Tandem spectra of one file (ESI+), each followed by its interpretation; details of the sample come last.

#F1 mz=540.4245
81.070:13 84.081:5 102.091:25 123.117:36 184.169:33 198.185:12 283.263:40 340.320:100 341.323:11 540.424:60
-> Likely formula C31H57NO6 ([M+H]+, ion C31H58NO6+). Estimated probability 0.93. Retention time: 7.6 min.
Peaks: 81.070: C6H9+; 84.081: C5H10N+; 102.091: C5H12NO+; 123.117: C9H15+; 184.169: C11H22NO+; 198.185: C12H24NO+; 283.263: C18H35O2+; 340.320: C21H42NO2+; 540.424: C31H58NO6+ (precursor)
Chance of each structure for C31H57NO6 [M+H]+: 0.23 CCCCCCCCCCCCCCCC(=O)OCCN1C(C)(C)CC(OC(=O)CCC(=O)O)CC1(C)C (in silico); 0.77 none of these

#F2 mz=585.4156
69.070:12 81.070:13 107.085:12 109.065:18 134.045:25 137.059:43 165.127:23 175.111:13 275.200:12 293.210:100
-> Ion formula C36H57O6+; adduct and structure open. Estimated probability 0.96. Retention time: 7.3 min.
Peaks: 69.070: C5H9+; 81.070: C6H9+; 107.085: C8H11+; 109.065: C7H9O+; 137.059: C8H9O2+; 165.127: C11H17O+; 175.111: C12H15O+; 275.200: C18H27O2+; 293.210: C18H29O3+

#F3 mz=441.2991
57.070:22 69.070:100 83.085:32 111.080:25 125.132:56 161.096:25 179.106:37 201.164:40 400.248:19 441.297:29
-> Ion formula C28H41O4+; adduct and structure open. Estimated probability 0.99. Retention time: 7.7 min.
Peaks: 57.070: C4H9+; 69.070: C5H9+; 83.085: C6H11+; 111.080: C7H11O+; 125.132: C9H17+; 161.096: C11H13O+; 179.106: C11H15O2+; 201.164: C15H21+; 441.297: C28H41O4+ (precursor)

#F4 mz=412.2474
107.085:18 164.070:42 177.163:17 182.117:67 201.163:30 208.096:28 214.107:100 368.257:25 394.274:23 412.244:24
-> Ion formula probably C25H34NO4+. Estimated probability 0.86. Retention time: 7.3 min.
Peaks: 107.085: C8H11+; 164.070: C9H10NO2+; 177.163: C13H21+; 182.117: C10H16NO2+; 201.163: C15H21+; 208.096: C11H14NO3+; 214.107: C10H16NO4+; 368.257: C24H34NO2+; 412.244: C25H34NO4+ (precursor)

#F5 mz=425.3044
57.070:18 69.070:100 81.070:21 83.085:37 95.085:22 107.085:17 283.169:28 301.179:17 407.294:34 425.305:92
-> Ion formula C28H41O3+; adduct and structure open. Estimated probability 0.99. Retention time: 7.6 min.
Peaks: 57.070: C4H9+; 69.070: C5H9+; 81.070: C6H9+; 83.085: C6H11+; 95.085: C7H11+; 107.085: C8H11+; 283.169: C19H23O2+; 301.179: C19H25O3+; 407.294: C28H39O2+; 425.305: C28H41O3+ (precursor)

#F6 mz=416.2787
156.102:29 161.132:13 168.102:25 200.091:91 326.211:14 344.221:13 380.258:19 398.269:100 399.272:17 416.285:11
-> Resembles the [M+H]+ spectrum of a known compound (CCC(C)c1c(O)c(C(=O)C2C3C(C)CC(C)CC3C=CC2C2(C)OC2C)c(O)n1C, m/z 430.2952); the precursor differs by -CH2. Likely C25H37NO4, observed as [M+H]+. Most simply one CH2 fewer (demethylated form or lower homolog), position undetermined. The formula is firmer than the structure. Retention time: 7.3 min.
Peaks: 156.102: C8H14NO2+; 161.132: C12H17+; 168.102: C9H14NO2+; 200.091: C9H14NO4+; 326.211: C21H28NO2+; 344.221: C21H30NO3+; 380.258: C25H34NO2+; 398.269: C25H36NO3+

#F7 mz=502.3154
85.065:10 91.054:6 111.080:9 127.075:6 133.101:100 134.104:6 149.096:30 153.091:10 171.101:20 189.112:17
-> [M+NH4]+ of C29H40O6; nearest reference CCCc1ccc(C2OC(C(O)CO)C3OC(c4ccc(CCC)cc4)OC(CCC)C3O2)cc1, or a close isomer. Retention time: 7.6 min.
Peaks: 85.065: C5H9O+; 91.054: C7H7+; 133.101: C10H13+; 149.096: C10H13O+; 153.091: C9H13O2+; 171.101: C9H15O3+; 189.112: C9H17O4+

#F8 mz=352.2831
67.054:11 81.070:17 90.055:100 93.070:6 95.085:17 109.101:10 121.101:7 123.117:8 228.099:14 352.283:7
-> [M+H]+ of C21H37NO3. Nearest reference: FA 18:2 amide of alanine; the fit is partial. The chain is known only by its carbons and double bonds. Retention time: 7.4 min.
Peaks: 67.054: C5H7+; 81.070: C6H9+; 90.055: C3H8NO2+; 93.070: C7H9+; 95.085: C7H11+; 109.101: C8H13+; 123.117: C9H15+; 352.283: C21H38NO3+ (precursor)

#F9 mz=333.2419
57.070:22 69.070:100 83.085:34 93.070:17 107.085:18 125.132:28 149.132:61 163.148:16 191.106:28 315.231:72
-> Ion formula C21H33O3+; adduct and structure open. Class: Prenol lipids. Estimated probability 1.00. Retention time: 7.6 min.
Peaks: 57.070: C4H9+; 69.070: C5H9+; 83.085: C6H11+; 93.070: C7H9+; 107.085: C8H11+; 125.132: C9H17+; 149.132: C11H17+; 163.148: C12H19+; 191.106: C12H15O2+; 315.231: C21H31O2+

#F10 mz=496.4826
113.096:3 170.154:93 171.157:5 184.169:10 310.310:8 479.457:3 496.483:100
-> Likely formula C30H61N3O2 ([M+H]+, ion C30H62N3O2+). Estimated probability 0.92. Retention time: 7.4 min.
Peaks: 170.154: C10H20NO+; 184.169: C11H22NO+; 310.310: C20H40NO+; 496.483: C30H62N3O2+ (precursor)
Chance of each structure for C30H61N3O2 [M+H]+: 0.11 CCCCCCCCCCCCCCCC(=O)NCCCCNCCCNC(=O)CCCCCC (in silico); 0.89 none of these

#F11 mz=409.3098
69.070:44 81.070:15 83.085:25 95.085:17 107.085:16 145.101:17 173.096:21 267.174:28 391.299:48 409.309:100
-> Ion formula probably C28H41O2+. Estimated probability 0.81. Retention time: 7.5 min.
Peaks: 69.070: C5H9+; 81.070: C6H9+; 83.085: C6H11+; 95.085: C7H11+; 107.085: C8H11+; 145.101: C11H13+; 173.096: C12H13O+; 267.174: C19H23O+; 391.299: C28H39O+; 409.309: C28H41O2+ (precursor)

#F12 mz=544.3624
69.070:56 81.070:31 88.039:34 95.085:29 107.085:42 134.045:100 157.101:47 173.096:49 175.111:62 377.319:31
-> Ion formula C32H50NO6+; adduct and structure open. Estimated probability 0.91. Retention time: 7.3 min.
Peaks: 69.070: C5H9+; 81.070: C6H9+; 88.039: C3H6NO2+; 95.085: C7H11+; 107.085: C8H11+; 134.045: C4H8NO4+; 157.101: C12H13+; 173.096: C12H13O+; 175.111: C12H15O+; 377.319: C28H41+

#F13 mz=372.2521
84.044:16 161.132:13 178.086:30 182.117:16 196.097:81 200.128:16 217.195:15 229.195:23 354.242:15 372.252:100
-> Likely formula C23H33NO3 ([M+H]+, ion C23H34NO3+). Estimated probability 0.87. Retention time: 7.5 min.
Peaks: 84.044: C4H6NO+; 161.132: C12H17+; 178.086: C10H12NO2+; 182.117: C10H16NO2+; 196.097: C10H14NO3+; 200.128: C10H18NO3+; 217.195: C16H25+; 229.195: C17H25+; 354.242: C23H32NO2+; 372.252: C23H34NO3+ (precursor)

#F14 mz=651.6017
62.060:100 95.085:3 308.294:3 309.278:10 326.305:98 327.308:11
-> Ion formula C40H79N2O4+; adduct and structure open. Estimated probability 1.00. Retention time: 7.6 min.
Peaks: 62.060: C2H8NO+; 309.278: C20H37O2+; 326.305: C20H40NO2+

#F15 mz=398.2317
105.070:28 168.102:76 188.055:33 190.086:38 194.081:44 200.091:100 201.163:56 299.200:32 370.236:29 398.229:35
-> Ion formula probably C24H32NO4+. Estimated probability 0.70. Retention time: 7.4 min.
Peaks: 105.070: C8H9+; 168.102: C9H14NO2+; 190.086: C11H12NO2+; 194.081: C10H12NO3+; 200.091: C9H14NO4+; 201.163: C15H21+; 299.200: C20H27O2+; 370.236: C23H32NO3+; 398.229: C24H32NO4+ (precursor)
Chance of each structure for C24H31NO4 [M+H]+: 0.12 CC=CC=CC1C=CC2CC(C)C=CC2C1(C)C(O)=C1C(=O)NC(C(C)O)C1=O (in silico); 0.04 Altercrasin E, CC=CC1C=C2C=CC3CC(C)CCC3C2(C)C(=O)C12C(=O)NC(C(C)O)C2=O; 0.84 none of these

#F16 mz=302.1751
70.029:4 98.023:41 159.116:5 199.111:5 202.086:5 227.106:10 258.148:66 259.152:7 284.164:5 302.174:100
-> Ion formula C18H24NO3+; adduct and structure open. Estimated probability 0.99. Retention time: 7.3 min.
Peaks: 70.029: C3H4NO+; 98.023: C4H4NO2+; 159.116: C12H15+; 199.111: C14H15O+; 202.086: C12H12NO2+; 227.106: C15H15O2+; 258.148: C16H20NO2+; 284.164: C18H22NO2+; 302.174: C18H24NO3+ (precursor)

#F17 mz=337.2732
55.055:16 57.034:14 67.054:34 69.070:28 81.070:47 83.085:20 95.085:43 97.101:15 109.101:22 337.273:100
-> Ion formula C21H37O3+; adduct and structure open. Estimated probability 1.00. Retention time: 7.5 min.
Peaks: 55.055: C4H7+; 57.034: C3H5O+; 67.054: C5H7+; 69.070: C5H9+; 81.070: C6H9+; 83.085: C6H11+; 95.085: C7H11+; 97.101: C7H13+; 109.101: C8H13+; 337.273: C21H37O3+ (precursor)

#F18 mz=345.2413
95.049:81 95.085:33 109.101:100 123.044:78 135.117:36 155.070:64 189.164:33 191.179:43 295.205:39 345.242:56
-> Ion formula C22H33O3+; adduct and structure open. Estimated probability 1.00. Retention time: 7.2 min.
Peaks: 95.049: C6H7O+; 95.085: C7H11+; 109.101: C8H13+; 123.044: C7H7O2+; 135.117: C10H15+; 155.070: C8H11O3+; 189.164: C14H21+; 191.179: C14H23+; 295.205: C21H27O+; 345.242: C22H33O3+ (precursor)

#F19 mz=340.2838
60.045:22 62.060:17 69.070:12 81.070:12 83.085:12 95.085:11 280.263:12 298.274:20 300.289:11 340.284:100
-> Ion formula C20H38NO3+; adduct and structure open. Estimated probability 1.00. Retention time: 7.5 min.
Peaks: 60.045: C2H6NO+; 62.060: C2H8NO+; 69.070: C5H9+; 81.070: C6H9+; 83.085: C6H11+; 95.085: C7H11+; 280.263: C18H34NO+; 298.274: C18H36NO2+; 340.284: C20H38NO3+ (precursor)

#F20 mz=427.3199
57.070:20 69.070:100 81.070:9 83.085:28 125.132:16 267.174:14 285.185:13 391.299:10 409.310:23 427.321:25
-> Likely formula C28H42O3 ([M+H]+, ion C28H43O3+). Class: Steroids and steroid derivatives. Estimated probability 0.80. Retention time: 7.7 min.
Peaks: 57.070: C4H9+; 69.070: C5H9+; 81.070: C6H9+; 83.085: C6H11+; 125.132: C9H17+; 267.174: C19H23O+; 285.185: C19H25O2+; 391.299: C28H39O+; 409.310: C28H41O2+; 427.321: C28H43O3+ (precursor)
Chance of each structure for C28H42O3 [M+H]+: 0.07 5,8-Epidioxyergosta-6,9(11),22-trien-3-ol, CC(C)C(C)C=CC(C)C1CCC2C34C=CC5(CC(O)CCC5(C)C3=CCC12C)OO4; 0.06 CC(C)C(C)C=CC(C)C1CCC2C3C(=O)C4OC45CC(O)CCC5(C)C3=CCC12C; 0.87 none of these

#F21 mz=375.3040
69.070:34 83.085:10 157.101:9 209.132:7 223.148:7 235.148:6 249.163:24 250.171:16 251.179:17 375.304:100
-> Ion formula C28H39+; adduct and structure open. Estimated probability 1.00. Retention time: 7.5 min.
Peaks: 69.070: C5H9+; 83.085: C6H11+; 157.101: C12H13+; 209.132: C16H17+; 223.148: C17H19+; 235.148: C18H19+; 249.163: C19H21+; 250.171: C19H22+•; 251.179: C19H23+; 375.304: C28H39+ (precursor)

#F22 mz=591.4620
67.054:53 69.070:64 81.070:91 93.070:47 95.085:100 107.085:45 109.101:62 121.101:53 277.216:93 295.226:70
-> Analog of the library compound (CC(=O)OC(C)(C)C1CCC(C)(C2CCC3(C)C2CCC2C4(C)CCC(O)C(C)(C)C4CCC23C)O1); mass difference +88.0524, +C4H8O2. Formula C36H62O6, [M+H]+. The link is tentative. Retention time: 7.5 min.
Peaks: 67.054: C5H7+; 69.070: C5H9+; 81.070: C6H9+; 93.070: C7H9+; 95.085: C7H11+; 107.085: C8H11+; 109.101: C8H13+; 277.216: C18H29O2+; 295.226: C18H31O3+

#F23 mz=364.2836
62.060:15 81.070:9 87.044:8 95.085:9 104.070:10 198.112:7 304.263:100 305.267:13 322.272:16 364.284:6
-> Ion formula C22H38NO3+; adduct and structure open. Estimated probability 0.99. Retention time: 7.4 min.
Peaks: 62.060: C2H8NO+; 81.070: C6H9+; 87.044: C4H7O2+; 95.085: C7H11+; 104.070: C4H10NO2+; 198.112: C10H16NO3+; 304.263: C20H34NO+; 364.284: C22H38NO3+ (precursor)
Chance of each structure for C22H37NO3 [M+H]+: 0.10 CCC=CCC=CCC=CCCCCCCCC(=O)NCCOC(C)=O (in silico); 0.90 none of these

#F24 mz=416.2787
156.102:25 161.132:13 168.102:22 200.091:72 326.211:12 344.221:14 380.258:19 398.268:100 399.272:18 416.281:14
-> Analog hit: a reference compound | CCC(C)c1c(O)c(C(=O)C2C3C(C)CC(C)CC3C=CC2C2(C)OC2C)c(O)n1C | [M+H]+ | delta -14.0157 | -CH2. Likely C25H37NO4, observed as [M+H]+. Likely change: one CH2 fewer (demethylated form or lower homolog). The formula is firmer than the structure. Retention time: 7.7 min.
Peaks: 156.102: C8H14NO2+; 161.132: C12H17+; 168.102: C9H14NO2+; 200.091: C9H14NO4+; 326.211: C21H28NO2+; 344.221: C21H30NO3+; 380.258: C25H34NO2+; 398.268: C25H36NO3+; 416.281: C25H38NO4+ (precursor)

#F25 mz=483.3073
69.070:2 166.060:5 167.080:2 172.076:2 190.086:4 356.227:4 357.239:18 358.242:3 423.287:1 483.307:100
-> Ion formula C28H44NaO5+; adduct and structure open. Another ion of the same compound would help confirm this. Estimated probability 0.95. Retention time: 7.8 min.
Peaks: 69.070: C5H9+; 357.239: C21H34NaO3+; 423.287: C26H40NaO3+; 483.307: C28H44NaO5+ (precursor)

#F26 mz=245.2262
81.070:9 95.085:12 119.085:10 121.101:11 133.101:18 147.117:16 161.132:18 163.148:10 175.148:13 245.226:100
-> Ion formula C18H29+; adduct and structure open. Estimated probability 1.00. Retention time: 7.5 min.
Peaks: 81.070: C6H9+; 95.085: C7H11+; 119.085: C9H11+; 133.101: C10H13+; 147.117: C11H15+; 161.132: C12H17+; 163.148: C12H19+; 175.148: C13H19+; 245.226: C18H29+ (precursor)

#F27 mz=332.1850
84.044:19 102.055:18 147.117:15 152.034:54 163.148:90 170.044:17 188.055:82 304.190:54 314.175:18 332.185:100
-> Ion formula C19H26NO4+; adduct and structure open. Estimated probability 1.00. Retention time: 7.3 min.
Peaks: 84.044: C4H6NO+; 102.055: C4H8NO2+; 147.117: C11H15+; 152.034: C7H6NO3+; 163.148: C12H19+; 170.044: C7H8NO4+; 304.190: C18H26NO3+; 314.175: C19H24NO3+; 332.185: C19H26NO4+ (precursor)

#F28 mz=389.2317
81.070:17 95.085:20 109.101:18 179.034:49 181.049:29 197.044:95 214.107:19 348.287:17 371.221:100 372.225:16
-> Ion formula C23H33O5+; adduct and structure open. Estimated probability 0.99. Retention time: 7.6 min.
Peaks: 81.070: C6H9+; 95.085: C7H11+; 109.101: C8H13+; 179.034: C9H7O4+; 181.049: C9H9O4+; 197.044: C9H9O5+; 371.221: C23H31O4+

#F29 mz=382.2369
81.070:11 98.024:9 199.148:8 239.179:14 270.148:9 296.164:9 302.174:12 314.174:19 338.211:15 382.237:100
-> Ion formula C24H32NO3+; adduct and structure open. Estimated probability 1.00. Retention time: 7.6 min.
Peaks: 81.070: C6H9+; 98.024: C4H4NO2+; 199.148: C15H19+; 239.179: C18H23+; 270.148: C17H20NO2+; 296.164: C19H22NO2+; 302.174: C18H24NO3+; 314.174: C19H24NO3+; 338.211: C22H28NO2+; 382.237: C24H32NO3+ (precursor)

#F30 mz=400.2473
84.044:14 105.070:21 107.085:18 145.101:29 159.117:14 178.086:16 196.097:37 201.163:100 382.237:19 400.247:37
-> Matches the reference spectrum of Altersetin. Formula C24H33NO4, ion [M+H]+, structure C(O)(=C1C(=O)C(C(C)O)N=C1O)C1(C)C(C=CC=CC)C=CC2CC(C)CCC21. The isomer CC=CC=CC1C=CC2CC(C)CCC2C1(C)C(=O)c1c(O)[nH]c(C(C)O)c1O fits about as well. Retention time: 7.2 min.
Peaks: 84.044: C4H6NO+; 105.070: C8H9+; 107.085: C8H11+; 145.101: C11H13+; 159.117: C12H15+; 178.086: C10H12NO2+; 196.097: C10H14NO3+; 201.163: C15H21+; 382.237: C24H32NO3+; 400.247: C24H34NO4+ (precursor)

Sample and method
Source: Alternaria
MS platform: Q Exactive
Extract: ethyl acetate
Time: 3 weeks
Material: fungal culture extract
Method: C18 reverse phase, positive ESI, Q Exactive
Data set: Chemical and Genetic Fungal Diversity
Tags: LCMS, ALTERNARIA
